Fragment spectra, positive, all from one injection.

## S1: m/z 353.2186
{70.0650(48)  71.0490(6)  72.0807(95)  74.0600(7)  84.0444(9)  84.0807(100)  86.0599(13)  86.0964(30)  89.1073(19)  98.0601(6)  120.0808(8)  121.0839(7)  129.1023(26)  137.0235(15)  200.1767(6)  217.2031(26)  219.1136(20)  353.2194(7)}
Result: Fragments: 84.0807 C5H10N+, 72.0807 C4H10N+. Ion C17H29N4O4+, likely [M+H]+ of C17H28N4O4; structure open. Class: Carboxylic acids and derivatives. Eluted at 2.8 min.
Structure candidates for C17H28N4O4 [M+H]+, most likely first: 0.13 NCCCCNC(=O)C(N)CCCCNC(=O)c1cccc(O)c1O (in silico); 0.87 other

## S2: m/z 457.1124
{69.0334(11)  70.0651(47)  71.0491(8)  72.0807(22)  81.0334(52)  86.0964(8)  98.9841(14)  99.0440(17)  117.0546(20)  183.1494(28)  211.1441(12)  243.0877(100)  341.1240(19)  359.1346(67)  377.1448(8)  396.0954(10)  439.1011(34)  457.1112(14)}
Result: Fragment formulas: 359.1346 C17H19N4O5+, 243.0877 C12H11N4O2+, 81.0334 C5H5O+, 70.0651 C4H8N+. Formula C17H21N4O9P, ion [M+H]+. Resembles flavin mononucleotide (Cc1cc2nc3c(=O)[nH]c(=O)nc-3n(CC(O)C(O)C(O)COP(=O)(O)O)c2cc1C) but not peak for peak; possibly an isomer. (Flavin nucleotides). Eluted at 2.8 min.

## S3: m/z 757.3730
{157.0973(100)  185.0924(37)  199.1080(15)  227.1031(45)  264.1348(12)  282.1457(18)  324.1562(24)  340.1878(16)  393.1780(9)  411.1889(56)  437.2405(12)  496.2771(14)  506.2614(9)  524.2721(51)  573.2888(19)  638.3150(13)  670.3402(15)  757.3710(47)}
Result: Assigned ions: 670.3402 C29H48N7O11+, 185.0924 C8H13N2O3+, 157.0973 C7H13N2O2+. Ion C32H53N8O13+, likely [M+H]+ of C32H52N8O13; structure open. Class: Polypeptides. Eluted at 2.8 min.

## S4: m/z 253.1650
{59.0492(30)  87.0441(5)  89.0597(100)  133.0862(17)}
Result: Main product ions: 89.0597 C4H9O2+, 59.0492 C3H7O+. Ion C11H25O6+, likely [M+H]+ of C11H24O6; structure open. Class: Organooxygen compounds. Eluted at 2.9 min.
Structure candidates for C11H24O6 [M+H]+, most likely first: 0.11 CC(CO)OCCOCCOCCOCCO (in silico); 0.89 other

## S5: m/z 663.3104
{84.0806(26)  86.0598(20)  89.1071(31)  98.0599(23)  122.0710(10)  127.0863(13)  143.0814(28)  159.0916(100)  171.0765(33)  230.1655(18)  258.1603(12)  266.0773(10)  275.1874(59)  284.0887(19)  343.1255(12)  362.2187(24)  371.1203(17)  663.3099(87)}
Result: Fragment formulas: 275.1874 C15H23N4O+, 171.0765 C7H11N2O3+, 159.0916 C10H11N2+, 143.0814 C6H11N2O2+, 89.1071 C4H13N2+, 84.0806 C5H10N+. Ion C29H43N8O10+, likely [M+H]+ of C29H42N8O10; structure open. Eluted at 2.9 min.

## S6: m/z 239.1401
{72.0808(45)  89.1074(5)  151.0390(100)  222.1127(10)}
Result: Fragments: 222.1127 C12H16NO3+, 151.0390 C8H7O3+, 89.1074 C4H13N2+, 72.0808 C4H10N+. Ion C12H19N2O3+, likely [M+H]+ of C12H18N2O3; structure open. Eluted at 3.0 min.
Structure candidates for C12H18N2O3 [M+H]+, most likely first: 0.21 COc1cc(C(=O)NCCCCN)ccc1O (in silico); 0.79 other

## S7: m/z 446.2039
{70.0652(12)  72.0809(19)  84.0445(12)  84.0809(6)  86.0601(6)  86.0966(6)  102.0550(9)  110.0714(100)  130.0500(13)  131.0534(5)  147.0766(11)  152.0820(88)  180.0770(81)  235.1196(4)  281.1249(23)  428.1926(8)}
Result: Assigned ions: 152.0820 C7H10N3O+, 110.0714 C5H8N3+. Ion C21H28N5O6+, likely [M+H]+ of C21H27N5O6; structure open. Class: Polypeptides. Eluted at 3.0 min.
Structure candidates for C21H27N5O6 [M+H]+, most likely first: 0.10 CC(=O)NC(Cc1cnc[nH]1)C(=O)NC(C(=O)NC(Cc1ccccc1)C(=O)O)C(C)O (in silico); 0.90 other

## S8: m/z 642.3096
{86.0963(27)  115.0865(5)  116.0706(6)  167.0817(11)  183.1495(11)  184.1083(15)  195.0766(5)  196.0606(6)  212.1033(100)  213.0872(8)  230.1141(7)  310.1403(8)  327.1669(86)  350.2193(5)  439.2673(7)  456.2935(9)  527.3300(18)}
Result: Assigned ions: 327.1669 C14H23N4O5+, 212.1033 C9H14N3O3+, 86.0963 C5H12N+. Ion C27H44N7O11+, likely [M+H]+ of C27H43N7O11; structure open. Class: Polypeptides. Eluted at 3.0 min.

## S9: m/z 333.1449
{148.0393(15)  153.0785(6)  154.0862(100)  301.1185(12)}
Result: Peaks explained: 301.1185 C16H17N2O4+, 154.0862 C8H12NO2+, 148.0393 C8H6NO2+. Ion C17H21N2O5+, likely [M+H]+ of C17H20N2O5; structure open. Eluted at 3.0 min.

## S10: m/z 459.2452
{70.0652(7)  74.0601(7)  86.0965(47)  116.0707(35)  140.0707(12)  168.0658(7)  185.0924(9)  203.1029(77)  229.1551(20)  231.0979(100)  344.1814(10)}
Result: Fragments: 231.0979 C9H15N2O5+, 203.1029 C8H15N2O4+, 116.0707 C5H10NO2+, 86.0965 C5H12N+. Ion C20H35N4O8+, likely [M+H]+ of C20H34N4O8; structure open. Eluted at 3.0 min.
Structure candidates for C20H34N4O8 [M+H]+, most likely first: 0.06 CCC(C)C(NC(=O)C(CCC(=O)O)NC(=O)C(N)C(C)O)C(=O)N1CCCC1C(=O)O (in silico); 0.06 CC(C)CC(NC(=O)C(CCC(=O)O)NC(=O)C(N)C(C)O)C(=O)N1CCCC1C(=O)O (in silico); 0.88 other

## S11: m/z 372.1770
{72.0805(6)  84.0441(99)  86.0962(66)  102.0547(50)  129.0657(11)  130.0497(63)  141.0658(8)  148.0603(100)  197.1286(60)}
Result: Fragment formulas: 148.0603 C5H10NO4+, 84.0441 C4H6NO+. Ion C16H26N3O7+, likely [M+H]+ of C16H25N3O7; structure open. Class: Polypeptides. Eluted at 3.1 min.
Structure candidates, most likely first: 0.15 CC(C)CC(NC(=O)C1CCC(=O)N1)C(=O)NC(CCC(=O)O)C(=O)O as [M+H]+ (in silico); 0.10 Glu-Leu-Glu, CC(C)CC(NC(=O)C(N)CCC(=O)O)C(=O)NC(CCC(=O)O)C(=O)O as [M+H-H2O]+; 0.75 other

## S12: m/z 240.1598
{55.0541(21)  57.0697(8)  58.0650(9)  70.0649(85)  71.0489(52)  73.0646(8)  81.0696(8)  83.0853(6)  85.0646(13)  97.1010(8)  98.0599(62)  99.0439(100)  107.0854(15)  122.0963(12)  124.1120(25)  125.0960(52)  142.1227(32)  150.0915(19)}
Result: Main product ions: 99.0439 C5H7O2+, 98.0599 C5H8NO+, 70.0649 C4H8N+. The ion is C13H22NO3+. Eluted at 3.1 min.

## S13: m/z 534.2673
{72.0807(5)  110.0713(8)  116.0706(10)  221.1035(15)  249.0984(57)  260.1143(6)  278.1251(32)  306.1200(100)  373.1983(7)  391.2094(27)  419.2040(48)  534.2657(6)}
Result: Peaks explained: 419.2040 C19H27N6O5+, 306.1200 C13H16N5O4+, 278.1251 C12H16N5O3+, 249.0984 C11H13N4O3+. Ion C24H36N7O7+, likely [M+H]+ of C24H35N7O7; structure open. Class: Polypeptides. Eluted at 3.1 min.
Structure candidates for C24H35N7O7 [M+H]+, most likely first: 0.07 CCC(C)C(NC(=O)CNC(=O)C(Cc1cnc[nH]1)NC(=O)C1CCC(=O)N1)C(=O)N1CCCC1C(=O)O (in silico); 0.03 CC(C)CC(NC(=O)CNC(=O)C(Cc1cnc[nH]1)NC(=O)C1CCC(=O)N1)C(=O)N1CCCC1C(=O)O (in silico); 0.90 other

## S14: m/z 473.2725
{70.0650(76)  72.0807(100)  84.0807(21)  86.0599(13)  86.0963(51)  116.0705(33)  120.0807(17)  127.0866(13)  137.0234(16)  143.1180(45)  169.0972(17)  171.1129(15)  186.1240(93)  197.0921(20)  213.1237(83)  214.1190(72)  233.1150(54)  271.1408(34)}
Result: Main product ions: 213.1237 C10H17N2O3+, 186.1240 C8H16N3O2+, 72.0807 C4H10N+. Ion C20H37N6O7+, likely [M+H]+ of C20H36N6O7; structure open. Eluted at 3.1 min.

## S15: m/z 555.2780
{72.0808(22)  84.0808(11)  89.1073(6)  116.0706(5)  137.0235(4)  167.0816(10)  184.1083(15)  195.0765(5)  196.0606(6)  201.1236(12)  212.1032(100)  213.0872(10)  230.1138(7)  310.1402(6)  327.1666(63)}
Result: Fragments: 327.1666 C14H23N4O5+, 212.1032 C9H14N3O3+, 201.1236 C9H17N2O3+, 184.1083 C8H14N3O2+, 84.0808 C5H10N+, 72.0808 C4H10N+. Ion C24H39N6O9+, likely [M+H]+ of C24H38N6O9; structure open. Class: Polypeptides. Eluted at 3.1 min.
Structure candidates for C24H38N6O9 [M+H]+, most likely first: 0.07 CCC(C)C(NC(=O)C(N)CC(=O)O)C(=O)N1CCCC1C(=O)NC(CC(N)=O)C(=O)N1CCCC1C(=O)O (in silico); 0.03 CC(C)CC(NC(=O)C(N)CC(=O)O)C(=O)N1CCCC1C(=O)NC(CC(N)=O)C(=O)N1CCCC1C(=O)O (in silico); 0.90 other

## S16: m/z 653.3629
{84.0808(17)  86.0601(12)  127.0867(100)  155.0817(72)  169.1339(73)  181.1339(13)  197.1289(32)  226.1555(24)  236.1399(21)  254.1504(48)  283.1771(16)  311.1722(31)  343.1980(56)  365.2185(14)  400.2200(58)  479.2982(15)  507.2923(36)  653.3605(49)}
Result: Fragments: 400.2200 C17H30N5O6+, 169.1339 C9H17N2O+, 155.0817 C7H11N2O2+, 127.0867 C6H11N2O+. Ion C29H49N8O9+, likely [M+H]+ of C29H48N8O9; structure open. Class: Polypeptides. Eluted at 3.1 min.
Structure candidates for C29H48N8O9 [M+H]+, most likely first: 0.12 CC(NC(=O)CNC(=O)C(NC(=O)C1CCCN1C(=O)CNC(=O)C(NC(=O)C1CCCN1C(=O)CN)C(C)C)C(C)C)C(=O)O (in silico); 0.88 other

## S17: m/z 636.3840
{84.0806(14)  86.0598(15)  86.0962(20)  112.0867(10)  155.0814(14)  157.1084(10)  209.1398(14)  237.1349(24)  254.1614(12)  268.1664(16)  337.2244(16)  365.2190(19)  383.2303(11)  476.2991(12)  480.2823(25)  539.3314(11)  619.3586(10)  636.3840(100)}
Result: Assigned ions: 480.2823 C23H38N5O6+, 365.2190 C18H29N4O4+, 337.2244 C17H29N4O3+, 268.1664 C13H22N3O3+, 237.1349 C11H17N4O2+, 86.0962 C5H12N+. Ion C29H50N9O7+, likely [M+H]+ of C29H49N9O7; structure open. Class: Polypeptides. Eluted at 3.2 min.

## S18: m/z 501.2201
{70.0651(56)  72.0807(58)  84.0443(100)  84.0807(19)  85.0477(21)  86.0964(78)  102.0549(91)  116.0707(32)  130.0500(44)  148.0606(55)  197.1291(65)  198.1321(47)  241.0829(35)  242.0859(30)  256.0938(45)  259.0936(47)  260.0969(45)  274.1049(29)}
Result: Main product ions: 197.1291 C10H17N2O2+, 102.0549 C4H8NO2+, 86.0964 C5H12N+, 84.0443 C4H6NO+, 72.0807 C4H10N+, 70.0651 C4H8N+. Ion C21H33N4O10+, likely [M+H]+ of C21H32N4O10; structure open. Class: Polypeptides. Eluted at 3.2 min.

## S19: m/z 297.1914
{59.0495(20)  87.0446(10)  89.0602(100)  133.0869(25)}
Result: Main product ions: 89.0602 C4H9O2+, 87.0446 C4H7O2+, 59.0495 C3H7O+. Ion C13H29O7+, likely [M+H]+ of C13H28O7; structure open. Class: Organooxygen compounds. Eluted at 3.2 min.
Structure candidates for C13H28O7 [M+H]+, most likely first: 0.19 hexaethylene glycol monomethyl ether, COCCOCCOCCOCCOCCOCCO; 0.11 CC(CO)OCCOCCOCCOCCOCCO (in silico); 0.10 OCCCOCCOCCOCCOCCOCCO; 0.09 CC(O)COCCOCCOCCOCCOCCO; 0.51 other

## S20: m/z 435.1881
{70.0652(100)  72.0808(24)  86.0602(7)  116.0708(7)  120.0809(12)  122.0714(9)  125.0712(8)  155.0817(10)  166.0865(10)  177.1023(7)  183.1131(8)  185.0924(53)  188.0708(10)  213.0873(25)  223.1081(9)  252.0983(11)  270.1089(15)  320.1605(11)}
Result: Main product ions: 213.0873 C9H13N2O4+, 185.0924 C8H13N2O3+, 70.0652 C4H8N+. Ion C20H27N4O7+, likely [M+H]+ of C20H26N4O7; structure open. Eluted at 3.2 min.
Structure candidates for C20H26N4O7 [M+H]+, most likely first: 0.24 NC(CC(=O)O)C(=O)N1CCCC1C(=O)NCC(=O)NC(Cc1ccccc1)C(=O)O (in silico); 0.76 other

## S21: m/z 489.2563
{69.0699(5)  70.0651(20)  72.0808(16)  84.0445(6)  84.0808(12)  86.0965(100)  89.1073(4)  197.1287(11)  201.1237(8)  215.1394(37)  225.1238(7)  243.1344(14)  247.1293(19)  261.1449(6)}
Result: Fragments: 247.1293 C10H19N2O5+, 243.1344 C11H19N2O4+, 215.1394 C10H19N2O3+, 86.0965 C5H12N+, 72.0808 C4H10N+, 70.0651 C4H8N+. The ion is C21H37N4O9+. Class: Polypeptides. Eluted at 3.2 min.

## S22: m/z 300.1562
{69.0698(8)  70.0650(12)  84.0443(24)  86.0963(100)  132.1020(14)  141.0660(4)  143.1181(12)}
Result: Main product ions: 132.1020 C6H14NO2+, 86.0963 C5H12N+, 84.0443 C4H6NO+. The ion is C13H22N3O5+. Eluted at 3.2 min.

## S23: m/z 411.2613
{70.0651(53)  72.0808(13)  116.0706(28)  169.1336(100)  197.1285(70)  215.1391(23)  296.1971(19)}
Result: Fragment formulas: 197.1285 C10H17N2O2+, 169.1336 C9H17N2O+, 116.0706 C5H10NO2+, 70.0651 C4H8N+. Ion C20H35N4O5+, likely [M+H]+ of C20H34N4O5; structure open. Class: Polypeptides. Eluted at 3.3 min.
Structure candidates for C20H34N4O5 [M+H]+, most likely first: 0.21 CC(C)C(N)C(=O)N1CCCC1C(=O)NC(C(=O)N1CCCC1C(=O)O)C(C)C (in silico); 0.04 Pro-Val-Val-Pro, CC(C)C(NC(=O)C1CCCN1)C(=O)NC(C(=O)N1CCCC1C(=O)O)C(C)C; 0.75 other

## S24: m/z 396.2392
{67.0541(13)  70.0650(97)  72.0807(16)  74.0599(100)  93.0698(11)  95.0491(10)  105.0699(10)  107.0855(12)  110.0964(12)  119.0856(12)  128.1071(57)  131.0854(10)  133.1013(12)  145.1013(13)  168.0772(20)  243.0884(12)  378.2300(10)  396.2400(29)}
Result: The ion is best explained as C21H34NO6+. Eluted at 3.3 min.

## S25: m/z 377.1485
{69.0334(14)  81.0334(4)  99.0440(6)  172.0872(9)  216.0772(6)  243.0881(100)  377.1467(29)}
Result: The ion is C17H21N4O6+. Class: Pteridines and derivatives. Eluted at 3.3 min.

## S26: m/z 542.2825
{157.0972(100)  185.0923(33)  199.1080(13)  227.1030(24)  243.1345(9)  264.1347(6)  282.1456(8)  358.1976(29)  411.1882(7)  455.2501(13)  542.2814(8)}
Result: Fragment formulas: 358.1976 C16H28N3O6+, 185.0923 C8H13N2O3+, 157.0972 C7H13N2O2+. Ion C24H40N5O9+, likely [M+H]+ of C24H39N5O9; structure open. Class: Polypeptides. Eluted at 3.3 min.
Structure candidates for C24H39N5O9 [M+H]+, most likely first: 0.12 CC(C)CC(NC(=O)C(CCC(=O)O)NC(=O)C1CCCN1C(=O)C1CCCN1C(=O)C(N)CO)C(=O)O (in silico); 0.08 CCC(C)C(NC(=O)C(CCC(=O)O)NC(=O)C1CCCN1C(=O)C1CCCN1C(=O)C(N)CO)C(=O)O (in silico); 0.80 other

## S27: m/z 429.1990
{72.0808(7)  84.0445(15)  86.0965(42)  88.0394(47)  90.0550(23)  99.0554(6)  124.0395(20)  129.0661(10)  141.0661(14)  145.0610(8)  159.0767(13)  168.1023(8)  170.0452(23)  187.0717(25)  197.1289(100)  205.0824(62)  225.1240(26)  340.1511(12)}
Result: Assigned ions: 205.0824 C7H13N2O5+, 197.1289 C10H17N2O2+, 88.0394 C3H6NO2+, 86.0965 C5H12N+. Ion C18H29N4O8+, likely [M+H]+ of C18H28N4O8; structure open. Class: Polypeptides. Eluted at 3.3 min.

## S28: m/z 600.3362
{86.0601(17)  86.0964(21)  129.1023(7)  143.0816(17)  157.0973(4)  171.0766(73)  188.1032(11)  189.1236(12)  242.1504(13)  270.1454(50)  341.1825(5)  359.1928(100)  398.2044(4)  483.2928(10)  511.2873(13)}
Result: Assigned ions: 359.1928 C15H27N4O6+, 171.0766 C7H11N2O3+, 86.0964 C5H12N+. Ion C26H46N7O9+, likely [M+H]+ of C26H45N7O9; structure open. Eluted at 3.4 min.

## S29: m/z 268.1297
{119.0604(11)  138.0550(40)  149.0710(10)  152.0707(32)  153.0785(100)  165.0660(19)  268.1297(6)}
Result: Fragments: 165.0660 C8H9N2O2+, 152.0707 C8H10NO2+, 138.0550 C7H8NO2+. Ion C12H18N3O4+, likely [M+H]+ of C12H17N3O4; structure open. Eluted at 3.4 min.

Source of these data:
Sample origin: Burkholderia
Mass spectrometer: Orbitrap ID-X
Preparation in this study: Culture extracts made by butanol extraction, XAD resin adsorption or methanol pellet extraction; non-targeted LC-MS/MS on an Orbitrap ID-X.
Extract: XAD resin
Method: Orbitrap ID-X LC-MS/MS
Data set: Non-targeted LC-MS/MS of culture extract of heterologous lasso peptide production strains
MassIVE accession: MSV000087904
